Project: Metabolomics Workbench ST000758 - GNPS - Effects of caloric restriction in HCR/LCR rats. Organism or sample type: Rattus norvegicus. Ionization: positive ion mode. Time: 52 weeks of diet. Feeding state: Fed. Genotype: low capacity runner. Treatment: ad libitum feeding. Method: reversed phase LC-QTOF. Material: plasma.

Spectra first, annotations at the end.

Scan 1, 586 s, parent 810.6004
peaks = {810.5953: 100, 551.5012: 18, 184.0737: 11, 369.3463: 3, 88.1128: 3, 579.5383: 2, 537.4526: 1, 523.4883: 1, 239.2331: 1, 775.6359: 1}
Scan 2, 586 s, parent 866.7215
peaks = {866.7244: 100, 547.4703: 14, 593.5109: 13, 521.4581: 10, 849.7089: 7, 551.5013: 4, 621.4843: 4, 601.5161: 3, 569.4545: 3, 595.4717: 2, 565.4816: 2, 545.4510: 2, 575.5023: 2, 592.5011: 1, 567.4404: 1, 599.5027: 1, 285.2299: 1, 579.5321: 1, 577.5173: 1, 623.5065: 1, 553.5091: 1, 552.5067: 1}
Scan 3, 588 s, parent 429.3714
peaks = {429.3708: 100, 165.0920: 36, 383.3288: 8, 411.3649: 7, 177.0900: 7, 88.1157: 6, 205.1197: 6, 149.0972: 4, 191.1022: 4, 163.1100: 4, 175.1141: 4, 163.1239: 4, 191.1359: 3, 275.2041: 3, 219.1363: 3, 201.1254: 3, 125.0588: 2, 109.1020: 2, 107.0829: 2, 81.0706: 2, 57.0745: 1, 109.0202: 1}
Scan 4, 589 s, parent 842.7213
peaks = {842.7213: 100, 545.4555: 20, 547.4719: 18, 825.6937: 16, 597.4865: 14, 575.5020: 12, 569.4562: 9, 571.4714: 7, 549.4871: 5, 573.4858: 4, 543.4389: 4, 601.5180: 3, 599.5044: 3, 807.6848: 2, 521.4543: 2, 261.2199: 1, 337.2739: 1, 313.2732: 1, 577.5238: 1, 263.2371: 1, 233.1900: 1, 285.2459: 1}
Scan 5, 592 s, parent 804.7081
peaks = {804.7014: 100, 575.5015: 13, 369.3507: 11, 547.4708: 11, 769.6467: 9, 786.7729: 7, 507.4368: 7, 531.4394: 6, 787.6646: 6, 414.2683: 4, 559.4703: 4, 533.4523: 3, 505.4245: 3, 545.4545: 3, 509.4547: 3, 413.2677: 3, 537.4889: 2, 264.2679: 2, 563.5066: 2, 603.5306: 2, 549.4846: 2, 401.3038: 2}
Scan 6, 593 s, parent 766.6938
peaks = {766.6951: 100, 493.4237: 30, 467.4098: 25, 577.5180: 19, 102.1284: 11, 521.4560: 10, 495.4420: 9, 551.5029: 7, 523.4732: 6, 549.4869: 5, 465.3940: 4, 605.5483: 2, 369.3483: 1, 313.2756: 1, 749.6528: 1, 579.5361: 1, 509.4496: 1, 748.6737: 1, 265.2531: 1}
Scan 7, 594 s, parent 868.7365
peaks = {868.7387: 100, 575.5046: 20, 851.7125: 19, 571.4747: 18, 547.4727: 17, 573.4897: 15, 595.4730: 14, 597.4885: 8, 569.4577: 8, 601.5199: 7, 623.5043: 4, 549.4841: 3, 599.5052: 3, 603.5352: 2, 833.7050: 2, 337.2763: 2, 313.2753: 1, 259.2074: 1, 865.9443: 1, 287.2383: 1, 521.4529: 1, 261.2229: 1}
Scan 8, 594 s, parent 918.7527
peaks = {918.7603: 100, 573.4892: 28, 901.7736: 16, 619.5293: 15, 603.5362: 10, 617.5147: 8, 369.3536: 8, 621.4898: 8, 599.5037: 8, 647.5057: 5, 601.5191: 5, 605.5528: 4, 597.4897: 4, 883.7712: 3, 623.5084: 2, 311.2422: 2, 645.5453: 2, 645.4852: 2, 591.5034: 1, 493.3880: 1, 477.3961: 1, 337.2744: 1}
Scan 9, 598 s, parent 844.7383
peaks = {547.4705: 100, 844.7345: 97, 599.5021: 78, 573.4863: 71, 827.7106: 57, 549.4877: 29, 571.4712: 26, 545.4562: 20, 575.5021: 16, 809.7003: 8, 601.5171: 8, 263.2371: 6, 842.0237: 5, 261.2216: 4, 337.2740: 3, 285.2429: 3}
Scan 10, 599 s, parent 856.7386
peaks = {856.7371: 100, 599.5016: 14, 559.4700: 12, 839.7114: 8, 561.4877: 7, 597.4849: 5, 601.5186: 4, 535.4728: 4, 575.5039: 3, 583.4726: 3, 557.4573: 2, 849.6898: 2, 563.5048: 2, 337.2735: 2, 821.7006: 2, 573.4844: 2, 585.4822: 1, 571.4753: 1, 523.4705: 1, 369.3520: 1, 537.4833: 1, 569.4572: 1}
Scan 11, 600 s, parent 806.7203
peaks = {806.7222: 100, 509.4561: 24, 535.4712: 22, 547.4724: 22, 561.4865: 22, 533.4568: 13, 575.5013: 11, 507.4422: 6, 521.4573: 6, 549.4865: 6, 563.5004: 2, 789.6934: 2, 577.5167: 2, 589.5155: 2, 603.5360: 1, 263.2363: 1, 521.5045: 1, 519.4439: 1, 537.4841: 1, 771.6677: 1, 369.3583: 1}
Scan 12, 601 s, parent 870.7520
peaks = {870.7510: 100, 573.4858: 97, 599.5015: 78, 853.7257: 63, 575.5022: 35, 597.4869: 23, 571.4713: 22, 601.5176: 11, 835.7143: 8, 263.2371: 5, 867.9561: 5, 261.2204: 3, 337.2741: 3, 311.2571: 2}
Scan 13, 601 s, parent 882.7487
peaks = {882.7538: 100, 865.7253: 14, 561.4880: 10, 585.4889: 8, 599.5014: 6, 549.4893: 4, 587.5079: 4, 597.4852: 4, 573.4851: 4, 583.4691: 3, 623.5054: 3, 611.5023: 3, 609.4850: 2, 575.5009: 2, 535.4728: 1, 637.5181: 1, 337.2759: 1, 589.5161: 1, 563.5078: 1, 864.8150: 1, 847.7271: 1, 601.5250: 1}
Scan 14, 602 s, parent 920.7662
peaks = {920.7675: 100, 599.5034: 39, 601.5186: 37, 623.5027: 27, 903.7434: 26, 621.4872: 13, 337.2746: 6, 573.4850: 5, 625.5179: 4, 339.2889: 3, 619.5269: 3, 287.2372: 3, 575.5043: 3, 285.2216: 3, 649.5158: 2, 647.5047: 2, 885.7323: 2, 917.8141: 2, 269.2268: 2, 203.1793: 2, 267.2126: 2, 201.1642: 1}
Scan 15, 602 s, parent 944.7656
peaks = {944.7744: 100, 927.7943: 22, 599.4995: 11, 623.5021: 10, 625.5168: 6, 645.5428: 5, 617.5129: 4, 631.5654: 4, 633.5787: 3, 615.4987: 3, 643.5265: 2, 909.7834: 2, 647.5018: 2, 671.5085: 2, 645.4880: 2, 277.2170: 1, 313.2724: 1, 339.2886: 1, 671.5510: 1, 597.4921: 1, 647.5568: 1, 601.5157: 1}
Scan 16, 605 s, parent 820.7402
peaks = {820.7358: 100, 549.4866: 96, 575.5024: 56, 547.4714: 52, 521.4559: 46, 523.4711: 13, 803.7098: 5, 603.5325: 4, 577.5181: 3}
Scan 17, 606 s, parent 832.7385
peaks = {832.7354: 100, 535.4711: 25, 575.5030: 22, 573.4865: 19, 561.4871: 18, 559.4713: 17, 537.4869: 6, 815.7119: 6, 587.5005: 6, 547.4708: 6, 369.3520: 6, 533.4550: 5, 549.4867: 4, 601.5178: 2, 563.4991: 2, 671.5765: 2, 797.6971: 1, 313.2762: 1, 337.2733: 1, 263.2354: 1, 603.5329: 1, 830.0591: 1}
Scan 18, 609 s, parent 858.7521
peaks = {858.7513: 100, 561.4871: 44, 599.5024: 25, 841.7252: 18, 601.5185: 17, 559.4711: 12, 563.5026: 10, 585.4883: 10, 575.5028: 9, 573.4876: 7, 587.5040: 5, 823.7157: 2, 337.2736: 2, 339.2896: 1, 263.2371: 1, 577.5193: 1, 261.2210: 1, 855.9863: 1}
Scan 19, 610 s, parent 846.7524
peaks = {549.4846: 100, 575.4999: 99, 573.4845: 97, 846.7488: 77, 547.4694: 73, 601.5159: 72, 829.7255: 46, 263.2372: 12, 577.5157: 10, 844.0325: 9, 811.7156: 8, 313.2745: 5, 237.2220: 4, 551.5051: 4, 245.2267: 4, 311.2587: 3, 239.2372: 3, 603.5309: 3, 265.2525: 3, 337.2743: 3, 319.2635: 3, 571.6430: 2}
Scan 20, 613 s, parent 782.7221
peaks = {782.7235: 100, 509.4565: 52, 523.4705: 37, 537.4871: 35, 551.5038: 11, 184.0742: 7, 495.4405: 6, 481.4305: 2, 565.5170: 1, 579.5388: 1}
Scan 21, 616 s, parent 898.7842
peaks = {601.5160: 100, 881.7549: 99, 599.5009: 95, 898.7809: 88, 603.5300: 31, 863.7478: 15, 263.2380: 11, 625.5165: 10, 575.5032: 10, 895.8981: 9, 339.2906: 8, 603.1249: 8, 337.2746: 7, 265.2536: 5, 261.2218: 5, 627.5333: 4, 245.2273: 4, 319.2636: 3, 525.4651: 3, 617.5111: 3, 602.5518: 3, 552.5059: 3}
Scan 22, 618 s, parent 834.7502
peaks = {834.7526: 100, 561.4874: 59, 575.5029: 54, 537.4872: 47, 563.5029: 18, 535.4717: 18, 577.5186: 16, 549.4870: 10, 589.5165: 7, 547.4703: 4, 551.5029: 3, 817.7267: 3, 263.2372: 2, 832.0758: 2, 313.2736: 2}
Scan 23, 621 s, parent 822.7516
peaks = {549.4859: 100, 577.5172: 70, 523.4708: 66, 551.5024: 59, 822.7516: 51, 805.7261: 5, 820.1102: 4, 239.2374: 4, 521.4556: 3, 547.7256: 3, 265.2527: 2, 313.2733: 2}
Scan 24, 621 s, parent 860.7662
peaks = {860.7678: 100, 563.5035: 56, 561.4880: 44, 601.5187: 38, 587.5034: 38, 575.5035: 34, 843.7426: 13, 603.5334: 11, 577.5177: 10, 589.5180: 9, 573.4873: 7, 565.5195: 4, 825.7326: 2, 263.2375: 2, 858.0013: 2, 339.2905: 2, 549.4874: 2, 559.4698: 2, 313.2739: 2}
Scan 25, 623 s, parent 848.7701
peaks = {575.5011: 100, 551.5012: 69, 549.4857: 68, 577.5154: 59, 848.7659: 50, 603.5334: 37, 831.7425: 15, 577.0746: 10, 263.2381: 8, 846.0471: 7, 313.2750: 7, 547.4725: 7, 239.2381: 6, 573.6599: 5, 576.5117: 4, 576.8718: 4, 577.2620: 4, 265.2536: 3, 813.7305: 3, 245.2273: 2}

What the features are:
1 (810.6004): [M+H]+ of PC 38:4, C46H84NO8P (rule-based lipid annotation).
Peak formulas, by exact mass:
88.1128 C5H14N+
184.0737 C5H15NO4P+
523.4883 C37H63O+
537.4526 C33H61O5+
551.5012 C35H67O4+
810.5953 precursor
2 (866.7215): [M+NH4]+ of TG 52:7, C55H92O6 (rule-based lipid annotation). Sum composition; the individual chains are not resolved.
Peak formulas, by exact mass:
521.4581 C33H61O4+
547.4703 C35H63O4+
551.5013 C35H67O4+
565.4816 C35H65O5+
567.4404 C37H59O4+
569.4545 C37H61O4+
575.5023 C37H67O4+
577.5173 C37H69O4+
579.5321 C37H71O4+
593.5109 C37H69O5+
595.4717 C39H63O4+
599.5027 C39H67O4+
601.5161 C39H69O4+
621.4843 C41H65O4+
623.5065 C41H67O4+
866.7244 precursor
3 (429.3714): Ion formula C29H49O2+; adduct and structure open.
Peak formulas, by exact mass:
81.0706 C6H9+
109.1020 C8H13+
125.0588 C7H9O2+
149.0972 C10H13O+
165.0920 C10H13O2+
383.3288 C27H43O+ (C2H6O lost)
411.3649 C29H47O+ (H2O lost)
429.3708 precursor
4 (842.7213): Lipid: TG 50:5 (C53H92O6, [M+NH4]+). Only the total of carbons and double bonds is known.
Peak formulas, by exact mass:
261.2199 C18H29O+
313.2732 C19H37O3+
337.2739 C21H37O3+
521.4543 C33H61O4+
543.4389 C35H59O4+
545.4555 C35H61O4+
547.4719 C35H63O4+
549.4871 C35H65O4+
569.4562 C37H61O4+
571.4714 C37H63O4+
573.4858 C37H65O4+
575.5020 C37H67O4+
597.4865 C39H65O4+
599.5044 C39H67O4+
601.5180 C39H69O4+
807.6848 C53H91O5+ (H2O + NH3 lost)
825.6937 C53H93O6+ (NH3 lost)
842.7213 precursor
5 (804.7081): Precursor ion composition C50H94NO6+; no structure assigned.
Peak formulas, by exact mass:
264.2679 C18H34N+
369.3507 C27H45+
401.3038 C26H41O3+
413.2677 C26H37O4+
505.4245 C32H57O4+
509.4547 C32H61O4+
531.4394 C34H59O4+
537.4889 C34H65O4+
545.4545 C35H61O4+
547.4708 C35H63O4+
559.4703 C36H63O4+
563.5066 C36H67O4+
575.5015 C37H67O4+
804.7014 precursor
6 (766.6938): Ion formula C47H92NO6+; adduct and structure open. Likely class: Glycerolipids. Estimated probability 1.00.
Peak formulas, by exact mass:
465.3940 C29H53O4+
467.4098 C29H55O4+
493.4237 C31H57O4+
495.4420 C31H59O4+
521.4560 C33H61O4+
523.4732 C33H63O4+
549.4869 C35H65O4+
551.5029 C35H67O4+
577.5180 C37H69O4+
605.5483 C39H73O4+
766.6951 precursor
7 (868.7365): Level 3: TG 52:6 | C55H94O6 | [M+NH4]+.
Peak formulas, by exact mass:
259.2074 C18H27O+
261.2229 C18H29O+
287.2383 C20H31O+
313.2753 C19H37O3+
547.4727 C35H63O4+
569.4577 C37H61O4+
571.4747 C37H63O4+
573.4897 C37H65O4+
575.5046 C37H67O4+
595.4730 C39H63O4+
597.4885 C39H65O4+
599.5052 C39H67O4+
601.5199 C39H69O4+
603.5352 C39H71O4+
623.5043 C41H67O4+
833.7050 C55H93O5+ (H2O + NH3 lost)
851.7125 C55H95O6+ (NH3 lost)
868.7387 precursor
8 (918.7527): [M+NH4]+ of TG 56:9, C59H96O6 (rule-based lipid annotation). Sum composition; the individual chains are not resolved.
Peak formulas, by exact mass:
369.3536 C27H45+
493.3880 C30H53O5+
573.4892 C37H65O4+
597.4897 C39H65O4+
599.5037 C39H67O4+
601.5191 C39H69O4+
603.5362 C39H71O4+
605.5528 C39H73O4+
617.5147 C39H69O5+
619.5293 C39H71O5+
621.4898 C41H65O4+
623.5084 C41H67O4+
645.4852 C43H65O4+
645.5453 C41H73O5+
647.5057 C43H67O4+
918.7603 precursor
9 (844.7383): Level 3: TG 50:4 | C53H94O6 | [M+NH4]+.
Peak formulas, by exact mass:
263.2371 C18H31O+
545.4562 C35H61O4+
547.4705 C35H63O4+
549.4877 C35H65O4+
571.4712 C37H63O4+
573.4863 C37H65O4+
575.5021 C37H67O4+
599.5021 C39H67O4+
601.5171 C39H69O4+
809.7003 C53H93O5+ (H2O + NH3 lost)
827.7106 C53H95O6+ (NH3 lost)
844.7345 precursor
10 (856.7386): [M+NH4]+ of TG 51:5, C54H94O6 (rule-based lipid annotation).
Peak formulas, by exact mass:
337.2735 C21H37O3+
369.3520 C27H45+
523.4705 C33H63O4+
535.4728 C34H63O4+
557.4573 C36H61O4+
559.4700 C36H63O4+
561.4877 C36H65O4+
563.5048 C36H67O4+
569.4572 C37H61O4+
571.4753 C37H63O4+
575.5039 C37H67O4+
583.4726 C38H63O4+
597.4849 C39H65O4+
599.5016 C39H67O4+
601.5186 C39H69O4+
821.7006 C54H93O5+ (H2O + NH3 lost)
839.7114 C54H95O6+ (NH3 lost)
856.7371 precursor
11 (806.7203): [M+NH4]+ of TG 47:2, C50H92O6 (rule-based lipid annotation). Only the total of carbons and double bonds is known.
Peak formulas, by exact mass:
507.4422 C32H59O4+
509.4561 C32H61O4+
521.4573 C33H61O4+
533.4568 C34H61O4+
535.4712 C34H63O4+
547.4724 C35H63O4+
549.4865 C35H65O4+
561.4865 C36H65O4+
563.5004 C36H67O4+
575.5013 C37H67O4+
577.5167 C37H69O4+
603.5360 C39H71O4+
789.6934 C50H93O6+ (NH3 lost)
806.7222 precursor
12 (870.7520): [M+NH4]+ of TG 52:5, C55H96O6 (rule-based lipid annotation).
Peak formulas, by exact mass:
263.2371 C18H31O+
571.4713 C37H63O4+
573.4858 C37H65O4+
575.5022 C37H67O4+
597.4869 C39H65O4+
599.5015 C39H67O4+
601.5176 C39H69O4+
835.7143 C55H95O5+ (H2O + NH3 lost)
853.7257 C55H97O6+ (NH3 lost)
870.7510 precursor
13 (882.7487): [M+NH4]+ of TG 53:6, C56H96O6 (rule-based lipid annotation).
Peak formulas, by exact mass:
337.2759 C21H37O3+
535.4728 C34H63O4+
549.4893 C35H65O4+
561.4880 C36H65O4+
573.4851 C37H65O4+
575.5009 C37H67O4+
583.4691 C38H63O4+
585.4889 C38H65O4+
587.5079 C38H67O4+
589.5161 C38H69O4+
597.4852 C39H65O4+
599.5014 C39H67O4+
609.4850 C40H65O4+
611.5023 C40H67O4+
623.5054 C41H67O4+
637.5181 C42H69O4+
865.7253 C56H97O6+ (NH3 lost)
882.7538 precursor
14 (920.7662): [M+NH4]+ of TG 56:8, C59H98O6 (rule-based lipid annotation).
Peak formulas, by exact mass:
203.1793 C15H23+
269.2268 C20H29+
285.2216 C20H29O+
287.2372 C20H31O+
337.2746 C21H37O3+
339.2889 C21H39O3+
573.4850 C37H65O4+
575.5043 C37H67O4+
599.5034 C39H67O4+
601.5186 C39H69O4+
619.5269 C39H71O5+
621.4872 C41H65O4+
623.5027 C41H67O4+
625.5179 C41H69O4+
647.5047 C43H67O4+
649.5158 C43H69O4+
885.7323 C59H97O5+ (H2O + NH3 lost)
903.7434 C59H99O6+ (NH3 lost)
920.7675 precursor
15 (944.7656): triacylglycerol; TG 58:10; C61H98O6; [M+NH4]+.
Peak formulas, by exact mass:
277.2170 C18H29O2+
313.2724 C19H37O3+
339.2886 C21H39O3+
615.4987 C39H67O5+
617.5129 C39H69O5+
623.5021 C41H67O4+
625.5168 C41H69O4+
631.5654 C41H75O4+
633.5787 C41H77O4+
643.5265 C41H71O5+
645.4880 C43H65O4+
645.5428 C41H73O5+
647.5018 C43H67O4+
671.5085 C45H67O4+
944.7744 precursor
16 (820.7402): Level 3: TG 48:2 | C51H94O6 | [M+NH4]+. Only the total of carbons and double bonds is known.
Peak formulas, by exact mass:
521.4559 C33H61O4+
523.4711 C33H63O4+
547.4714 C35H63O4+
549.4866 C35H65O4+
575.5024 C37H67O4+
803.7098 C51H95O6+ (NH3 lost)
820.7358 precursor
17 (832.7385): Lipid: TG 49:3 (C52H94O6, [M+NH4]+).
Peak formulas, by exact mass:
369.3520 C27H45+
533.4550 C34H61O4+
535.4711 C34H63O4+
537.4869 C34H65O4+
547.4708 C35H63O4+
549.4867 C35H65O4+
559.4713 C36H63O4+
561.4871 C36H65O4+
573.4865 C37H65O4+
575.5030 C37H67O4+
587.5005 C38H67O4+
601.5178 C39H69O4+
815.7119 C52H95O6+ (NH3 lost)
832.7354 precursor
18 (858.7521): triacylglycerol; TG 51:4; C54H96O6; [M+NH4]+.
Peak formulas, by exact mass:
559.4711 C36H63O4+
561.4871 C36H65O4+
563.5026 C36H67O4+
573.4876 C37H65O4+
575.5028 C37H67O4+
585.4883 C38H65O4+
587.5040 C38H67O4+
599.5024 C39H67O4+
601.5185 C39H69O4+
823.7157 C54H95O5+ (H2O + NH3 lost)
841.7252 C54H97O6+ (NH3 lost)
858.7513 precursor
19 (846.7524): Lipid: TG 50:3 (C53H96O6, [M+NH4]+).
Peak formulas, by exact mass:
237.2220 C16H29O+
263.2372 C18H31O+
313.2745 C19H37O3+
547.4694 C35H63O4+
601.5159 C39H69O4+
811.7156 C53H95O5+ (H2O + NH3 lost)
829.7255 C53H97O6+ (NH3 lost)
846.7488 precursor
20 (782.7221): Lipid: TG 45:0 (C48H92O6, [M+NH4]+). Sum composition; the individual chains are not resolved.
Peak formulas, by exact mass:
495.4405 C31H59O4+
509.4565 C32H61O4+
523.4705 C33H63O4+
537.4871 C34H65O4+
551.5038 C35H67O4+
782.7235 precursor
21 (898.7842): [M+NH4]+ of TG 54:5, C57H100O6 (rule-based lipid annotation). Sum composition; the individual chains are not resolved.
Peak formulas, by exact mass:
245.2273 C18H29+
261.2218 C18H29O+
263.2380 C18H31O+
265.2536 C18H33O+
337.2746 C21H37O3+
339.2906 C21H39O3+
575.5032 C37H67O4+
599.5009 C39H67O4+
601.5160 C39H69O4+
625.5165 C41H69O4+
627.5333 C41H71O4+
863.7478 C57H99O5+ (H2O + NH3 lost)
881.7549 C57H101O6+ (NH3 lost)
898.7809 precursor
22 (834.7502): triacylglycerol; TG 49:2; C52H96O6; [M+NH4]+.
Peak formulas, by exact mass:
535.4717 C34H63O4+
537.4872 C34H65O4+
547.4703 C35H63O4+
549.4870 C35H65O4+
551.5029 C35H67O4+
561.4874 C36H65O4+
563.5029 C36H67O4+
575.5029 C37H67O4+
577.5186 C37H69O4+
589.5165 C38H69O4+
817.7267 C52H97O6+ (NH3 lost)
834.7526 precursor
23 (822.7516): [M+NH4]+ of TG 48:1, C51H96O6 (rule-based lipid annotation).
Peak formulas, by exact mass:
523.4708 C33H63O4+
549.4859 C35H65O4+
551.5024 C35H67O4+
577.5172 C37H69O4+
805.7261 C51H97O6+ (NH3 lost)
822.7516 precursor
24 (860.7662): [M+NH4]+ of TG 51:3, C54H98O6 (rule-based lipid annotation).
Peak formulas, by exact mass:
263.2375 C18H31O+
561.4880 C36H65O4+
563.5035 C36H67O4+
565.5195 C36H69O4+
573.4873 C37H65O4+
575.5035 C37H67O4+
577.5177 C37H69O4+
587.5034 C38H67O4+
589.5180 C38H69O4+
601.5187 C39H69O4+
603.5334 C39H71O4+
825.7326 C54H97O5+ (H2O + NH3 lost)
843.7426 C54H99O6+ (NH3 lost)
860.7678 precursor
25 (848.7701): Lipid: TG 50:2 (C53H98O6, [M+NH4]+). Sum composition; the individual chains are not resolved.
Peak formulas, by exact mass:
239.2381 C16H31O+
263.2381 C18H31O+
313.2750 C19H37O3+
547.4725 C35H63O4+
549.4857 C35H65O4+
551.5012 C35H67O4+
575.5011 C37H67O4+
603.5334 C39H71O4+
831.7425 C53H99O6+ (NH3 lost)
848.7659 precursor
